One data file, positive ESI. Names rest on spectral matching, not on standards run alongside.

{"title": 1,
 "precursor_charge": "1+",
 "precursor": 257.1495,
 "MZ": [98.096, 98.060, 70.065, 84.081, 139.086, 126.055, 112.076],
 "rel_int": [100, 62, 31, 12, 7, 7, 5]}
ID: C12H21N2O4+; most likely C12H20N2O4 as [M+H]+. No structure assigned. Confidence 0.76. Observed at 16.0 min. CE 50.
Assigned peaks: 139.086 C7H11N2O+; 126.055 C6H8NO2+; 112.076 C6H10NO+; 98.096 C6H12N+; 98.060 C5H8NO+; 84.081 C5H10N+; 70.065 C4H8N+
Structure candidates for C12H20N2O4 [M+H]+, most likely first: CCC(C)C(NC(=O)CN1CCCC1=O)C(=O)O, p=0.10; CC(C)CC(NC(=O)C1CCCN1C=O)C(=O)O (in silico), p=0.06; CCC(C)C(NC(=O)C1CCCN1C=O)C(=O)O (in silico), p=0.05; CC(C)CC(NC(=O)CN1CCCC1=O)C(=O)O, p=0.03; none of these, p=0.76

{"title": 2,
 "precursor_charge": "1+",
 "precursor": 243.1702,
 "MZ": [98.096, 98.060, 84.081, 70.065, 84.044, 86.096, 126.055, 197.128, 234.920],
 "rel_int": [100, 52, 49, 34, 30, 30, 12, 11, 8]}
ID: The ion is C12H23N2O3+. Confidence 0.96. Observed at 16.0 min. CE 50.
Assigned peaks: 197.128 C10H17N2O2+ loss of C2H6O; 126.055 C6H8NO2+; 98.096 C6H12N+; 98.060 C5H8NO+; 86.096 C5H12N+; 84.081 C5H10N+; 84.044 C4H6NO+; 70.065 C4H8N+

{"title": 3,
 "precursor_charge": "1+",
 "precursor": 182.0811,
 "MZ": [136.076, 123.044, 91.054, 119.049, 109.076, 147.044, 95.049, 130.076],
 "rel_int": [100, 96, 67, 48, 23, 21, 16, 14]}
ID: Putatively Tyrosine (C9H11NO3, [M+H]+): NC(Cc1ccc(O)cc1)C(=O)O. (Carboxylic acids and derivatives). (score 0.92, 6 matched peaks). Observed at 16.0 min. CE 50.
Assigned peaks: 147.044 C9H7O2+ loss of H2O + NH3; 136.076 C8H10NO+ tyrosine immonium; 123.044 C7H7O2+ loss of C2H5NO; 119.049 C8H7O+ loss of CH5NO2; 95.049 C6H7O+ (piece *c1ccc(O)cc1); 91.054 C7H7+ benzyl/tropylium

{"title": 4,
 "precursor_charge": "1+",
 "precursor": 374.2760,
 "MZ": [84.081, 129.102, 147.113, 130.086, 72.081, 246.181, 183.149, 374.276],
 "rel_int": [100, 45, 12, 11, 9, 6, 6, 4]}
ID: The ion is C17H36N5O4+. Confidence 1.00. Observed at 16.0 min. CE 50.
Assigned peaks: 374.276 C17H36N5O4+ (precursor); 246.181 C11H24N3O3+; 183.149 C10H19N2O+; 147.113 C6H15N2O2+; 130.086 C6H12NO2+; 129.102 C6H13N2O+; 84.081 C5H10N+; 72.081 C4H10N+

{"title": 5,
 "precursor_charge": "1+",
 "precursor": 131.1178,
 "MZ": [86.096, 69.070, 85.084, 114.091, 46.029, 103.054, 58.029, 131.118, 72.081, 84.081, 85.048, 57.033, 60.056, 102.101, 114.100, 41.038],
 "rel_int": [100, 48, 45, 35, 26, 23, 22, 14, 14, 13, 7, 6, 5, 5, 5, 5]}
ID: C6H15N2O+; most likely C6H14N2O as [M+H]+. No structure assigned. Class: Carboxylic acids and derivatives. Confidence 0.97. Observed at 16.0 min. CE 50.
Assigned peaks: 131.118 C6H15N2O+ (precursor); 114.091 C6H12NO+ loss of NH3; 86.096 C5H12N+ loss of CH3NO; 84.081 C5H10N+ loss of CH5NO; 72.081 C4H10N+ loss of C2H5NO; 69.070 C5H9+ loss of CH6N2O; 58.029 C2H4NO+ loss of C4H11N; 57.033 C3H5O+ loss of C3H10N2; 46.029 CH4NO+ loss of C5H11N; 41.038 C3H5+ loss of C3H10N2O
Structure candidates for C6H14N2O [M+H]+, most likely first: N-(5-aminopentyl)formamide, NCCCCCNC=O, p=0.45; none of these, p=0.55

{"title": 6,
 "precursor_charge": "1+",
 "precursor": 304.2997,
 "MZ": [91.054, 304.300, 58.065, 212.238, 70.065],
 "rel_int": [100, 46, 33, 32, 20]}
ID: The ion is C21H38N+. Confidence 1.00. Observed at 16.0 min. CE 50.
Assigned peaks: 304.300 C21H38N+ (precursor); 212.238 C14H30N+ loss of C7H8; 91.054 C7H7+; 70.065 C4H8N+; 58.065 C3H8N+

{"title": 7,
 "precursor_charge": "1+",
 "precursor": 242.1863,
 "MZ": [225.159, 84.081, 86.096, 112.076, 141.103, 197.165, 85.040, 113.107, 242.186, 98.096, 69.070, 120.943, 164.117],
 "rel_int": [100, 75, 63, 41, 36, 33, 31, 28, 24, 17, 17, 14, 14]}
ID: C12H24N3O2+; most likely C12H23N3O2 as [M+H]+. No structure assigned. Confidence 0.74. Observed at 16.0 min. CE 50.
Assigned peaks: 242.186 C12H24N3O2+ (precursor); 225.159 C12H21N2O2+ loss of NH3; 197.165 C11H21N2O+ loss of CH3NO; 141.103 C7H13N2O+; 113.107 C6H13N2+; 112.076 C6H10NO+; 98.096 C6H12N+; 86.096 C5H12N+; 85.040 C3H5N2O+; 84.081 C5H10N+; 69.070 C5H9+
Structure candidates for C12H23N3O2 [M+H]+, most likely first: 3-(4-aminobutyl)-6-(2-methylpropyl)piperazine-2,5-dione, CC(C)CC1NC(=O)C(CCCCN)NC1=O, p=0.34; 3-(4-aminobutyl)-6-[(2S)-butan-2-yl]piperazine-2,5-dione, CCC(C)C1NC(=O)C(CCCCN)NC1=O (in silico), p=0.12; none of these, p=0.54

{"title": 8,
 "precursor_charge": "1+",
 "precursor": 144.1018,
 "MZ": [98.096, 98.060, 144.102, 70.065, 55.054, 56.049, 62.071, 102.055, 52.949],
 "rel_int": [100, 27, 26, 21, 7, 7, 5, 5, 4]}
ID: The ion is C7H14NO2+. Confidence 1.00. Observed at 16.0 min. CE 50.
Assigned peaks: 144.102 C7H14NO2+ (precursor); 102.055 C4H8NO2+ loss of C3H6; 98.096 C6H12N+ loss of CH2O2; 98.060 C5H8NO+ loss of C2H6O; 70.065 C4H8N+ loss of C3H6O2; 56.049 C3H6N+ loss of C4H8O2; 55.054 C4H7+ loss of C3H7NO2

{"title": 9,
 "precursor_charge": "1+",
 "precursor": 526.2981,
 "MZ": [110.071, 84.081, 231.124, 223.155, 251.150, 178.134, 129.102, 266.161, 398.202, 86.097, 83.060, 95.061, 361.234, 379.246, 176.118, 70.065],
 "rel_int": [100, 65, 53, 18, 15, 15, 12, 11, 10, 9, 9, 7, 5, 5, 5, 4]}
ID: C23H40N7O7+; most likely C23H39N7O7 as [M+H]+. No structure assigned. Class: Polypeptides. Confidence 1.00. Observed at 16.0 min. CE 50.
Assigned peaks: 379.246 C18H31N6O3+; 266.161 C12H20N5O2+; 251.150 C12H19N4O2+; 231.124 C12H15N4O+; 223.155 C11H19N4O+; 178.134 C10H16N3+; 176.118 C10H14N3+; 129.102 C6H13N2O+; 110.071 C5H8N3+; 95.061 C5H7N2+; 86.097 C5H12N+; 84.081 C5H10N+; 83.060 C4H7N2+; 70.065 C4H8N+
Structure candidates for C23H39N7O7 [M+H]+, most likely first: CCC(C)C(NC(=O)C(Cc1cnc[nH]1)NC(=O)C(N)CCCCN)C(=O)NC(CCC(=O)O)C(=O)O (in silico), p=0.09; CC(C)CC(NC(=O)C(Cc1cnc[nH]1)NC(=O)C(N)CCCCN)C(=O)NC(CCC(=O)O)C(=O)O (in silico), p=0.08; none of these, p=0.83

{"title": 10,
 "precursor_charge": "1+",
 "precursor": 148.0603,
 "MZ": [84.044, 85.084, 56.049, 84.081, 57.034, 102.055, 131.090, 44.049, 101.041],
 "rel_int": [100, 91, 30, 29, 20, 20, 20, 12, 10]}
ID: The ion is C5H10NO4+. Class: Carboxylic acids and derivatives. May be an in-source fragment. Confidence 1.00. Observed at 16.0 min. CE 50.
Assigned peaks: 102.055 C4H8NO2+ loss of CH2O2; 84.044 C4H6NO+ loss of CH2O2 + H2O; 57.034 C3H5O+ loss of C2H5NO3; 56.049 C3H6N+ loss of C2H4O4; 44.049 C2H6N+

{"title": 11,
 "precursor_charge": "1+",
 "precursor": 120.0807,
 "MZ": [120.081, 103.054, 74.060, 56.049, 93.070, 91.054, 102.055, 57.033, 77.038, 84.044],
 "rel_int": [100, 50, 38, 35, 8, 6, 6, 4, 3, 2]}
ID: The ion is C8H10N+. May be an in-source fragment. Confidence 1.00. Observed at 16.0 min. CE 50.
Assigned peaks: 120.081 C8H10N+ (precursor); 103.054 C8H7+ loss of NH3; 93.070 C7H9+ loss of HCN; 91.054 C7H7+ loss of CH3N; 77.038 C6H5+ loss of C2H5N; 56.049 C3H6N+ loss of C5H4

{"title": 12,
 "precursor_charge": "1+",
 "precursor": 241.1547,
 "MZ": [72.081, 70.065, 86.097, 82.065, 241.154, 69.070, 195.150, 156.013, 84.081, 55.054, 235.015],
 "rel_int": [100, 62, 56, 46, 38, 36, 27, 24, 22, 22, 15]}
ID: The ion is C12H21N2O3+. Confidence 1.00. Observed at 16.0 min. CE 50.
Assigned peaks: 241.154 C12H21N2O3+ (precursor); 86.097 C5H12N+; 84.081 C5H10N+; 82.065 C5H8N+; 72.081 C4H10N+; 70.065 C4H8N+; 69.070 C5H9+; 55.054 C4H7+

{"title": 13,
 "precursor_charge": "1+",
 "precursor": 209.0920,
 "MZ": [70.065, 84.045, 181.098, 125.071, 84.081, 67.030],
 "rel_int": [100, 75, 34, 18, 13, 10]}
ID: The ion is C10H13N2O3+. Confidence 1.00. Observed at 16.0 min. CE 50.
Assigned peaks: 181.098 C9H13N2O2+ loss of CO; 125.071 C6H9N2O+ loss of C4H4O2; 84.081 C5H10N+; 84.045 C4H6NO+; 70.065 C4H8N+
Structure candidates, most likely first: 1,7-diazatricyclo[7.3.0.03,7]dodecane-2,6,8-trione, O=C1C2CCC(=O)N2C(=O)C2CCCN12 as [M+H]+, p=0.21; Cyclo(Pro-Glu), O=C(O)CCC1NC(=O)C2CCCN2C1=O as [M+H-H2O]+, p=0.10; PyroGlu-Pro, O=C1CCC(C(=O)N2CCCC2C(=O)O)N1 as [M+H-H2O]+, p=0.06; none of these, p=0.63

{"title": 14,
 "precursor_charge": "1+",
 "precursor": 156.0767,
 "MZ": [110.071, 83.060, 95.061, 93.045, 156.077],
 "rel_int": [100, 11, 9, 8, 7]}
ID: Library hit: histidine; C6H9N3O2; [M+H]+; NC(Cc1cnc[nH]1)C(=O)O. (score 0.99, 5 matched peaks). Observed at 16.0 min. CE 50.
Assigned peaks: 156.077 C6H10N3O2+ (precursor); 110.071 C5H8N3+ histidine immonium; 95.061 C5H7N2+ loss of CH3NO2; 93.045 C5H5N2+ loss of CH5NO2; 83.060 C4H7N2+ (piece *Cc1cnc[nH]1)

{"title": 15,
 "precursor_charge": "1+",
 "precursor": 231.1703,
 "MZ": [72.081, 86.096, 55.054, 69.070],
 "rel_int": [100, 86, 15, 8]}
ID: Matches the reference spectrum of ValylIsoleucine. Formula C11H22N2O3, ion [M+H]+, structure CCC(C)C(NC(=O)C(N)C(C)C)C(=O)O. Isomers are not excluded. Observed at 16.0 min. CE 50.
Assigned peaks: 86.096 C5H12N+; 72.081 C4H10N+; 55.054 C4H7+

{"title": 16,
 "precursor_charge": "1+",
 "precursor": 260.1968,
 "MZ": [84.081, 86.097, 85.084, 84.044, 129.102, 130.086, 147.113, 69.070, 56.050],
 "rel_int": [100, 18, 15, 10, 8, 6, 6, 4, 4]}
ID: C12H26N3O3+; most likely C12H25N3O3 as [M+H]+. No structure assigned. Class: Carboxylic acids and derivatives. Confidence 0.94. Observed at 16.0 min. CE 50.
Assigned peaks: 147.113 C6H15N2O2+; 130.086 C6H12NO2+; 129.102 C6H13N2O+; 86.097 C5H12N+; 84.081 C5H10N+; 84.044 C4H6NO+; 69.070 C5H9+; 56.050 C3H6N+

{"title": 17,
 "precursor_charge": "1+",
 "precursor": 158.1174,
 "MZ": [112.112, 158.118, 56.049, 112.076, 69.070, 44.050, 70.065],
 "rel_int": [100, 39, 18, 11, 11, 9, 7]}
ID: C8H16NO2+; most likely C8H15NO2 as [M+H]+. No structure assigned. Class: Carboxylic acids and derivatives. Confidence 0.85. Observed at 16.0 min. CE 50.
Assigned peaks: 158.118 C8H16NO2+ (precursor); 112.112 C7H14N+ loss of CH2O2; 112.076 C6H10NO+ loss of C2H6O; 70.065 C4H8N+ loss of C4H8O2; 69.070 C5H9+ loss of C3H7NO2; 56.049 C3H6N+; 44.050 C2H6N+
Structure candidates for C8H15NO2 [M+H]+, most likely first: 2-(ethenylamino)-4-methylpentanoic acid, C=CNC(CC(C)C)C(=O)O, p=0.19; 2-methyl-4-(2-methylpropyl)-1,3-oxazolidin-5-one, CC(C)CC1NC(C)OC1=O, p=0.09; 2-(pentylideneamino)propanoic acid, CCCCC=NC(C)C(=O)O, p=0.06; C=CNC(C(=O)O)C(C)CC (in silico), p=0.05; none of these, p=0.61

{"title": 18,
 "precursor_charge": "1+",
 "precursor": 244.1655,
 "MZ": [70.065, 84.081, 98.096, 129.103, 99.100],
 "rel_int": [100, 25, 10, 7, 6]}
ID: C11H22N3O3+; most likely C11H21N3O3 as [M+H]+. No structure assigned. Class: Carboxylic acids and derivatives. Confidence 0.98. Observed at 16.0 min. CE 50.
Assigned peaks: 98.096 C6H12N+; 84.081 C5H10N+; 70.065 C4H8N+
Structure candidates for C11H21N3O3 [M+H]+, most likely first: prolyllysine, NCCCCC(NC(=O)C1CCCN1)C(=O)O, p=0.13; Lysylproline, NCCCCC(N)C(=O)N1CCCC1C(=O)O, p=0.04; none of these, p=0.83

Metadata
Organism: Escherichia coli
Mass spectrometer: Thermo Orbitrap Exploris 240
Sample metadata: material: culture supernatant; time: 2 h; dose: 4x MIC; strain: clinical isolate
Study: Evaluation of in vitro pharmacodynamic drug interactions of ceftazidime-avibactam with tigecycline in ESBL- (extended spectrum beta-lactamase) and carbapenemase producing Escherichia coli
